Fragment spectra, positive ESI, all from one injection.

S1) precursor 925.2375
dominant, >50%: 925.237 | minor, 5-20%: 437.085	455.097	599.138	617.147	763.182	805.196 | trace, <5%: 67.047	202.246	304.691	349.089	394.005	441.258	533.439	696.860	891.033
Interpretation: The ion is C42H46NaO22+. Likely class: Flavonoids. (p = 0.94). RT = 229 s.
Assigned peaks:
m/z 925.237 precursor
m/z 617.147 C27H30NaO15+
m/z 599.138 C27H28NaO14+
m/z 437.085 C21H18NaO9+
m/z 349.089 C15H18NaO8+
Chance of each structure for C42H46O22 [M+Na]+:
O=C(C=Cc1ccc(O)cc1)OCC1OC(OC2C(c3c(O)cc4oc(-c5ccc(OC6OC(CO)C(O)C(O)C6O)cc5)cc(=O)c4c3O)OC(CO)C(O)C2O)C(O)C(O)C1O 0.10
other 0.90

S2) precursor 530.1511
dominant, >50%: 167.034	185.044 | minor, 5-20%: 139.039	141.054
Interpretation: Ion C22H28NO14+, likely [M+NH4]+ of C22H24O14; structure open. Likely class: Tannins. (p = 0.99). RT = 233 s.
Assigned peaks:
m/z 185.044 C8H9O5+
m/z 167.034 C8H7O4+
m/z 141.054 C7H9O3+
m/z 139.039 C7H7O3+

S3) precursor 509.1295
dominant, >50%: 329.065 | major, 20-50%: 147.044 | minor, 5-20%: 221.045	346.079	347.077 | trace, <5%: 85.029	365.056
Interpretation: Ion C23H25O13+, likely [M+H]+ of C23H24O13; structure open. (p = 0.92). RT = 233 s.
Assigned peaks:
m/z 347.077 C17H15O8+ loss of C6H10O5
m/z 329.065 C17H13O7+ loss of C6H12O6
m/z 221.045 C11H9O5+
m/z 147.044 C9H7O2+
m/z 85.029 C4H5O2+

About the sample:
Organism or sample type: Oxalis triangularis
MS platform: Orbitrap Fusion
Material: leaf
Setting: botanical garden, adult live plants
Data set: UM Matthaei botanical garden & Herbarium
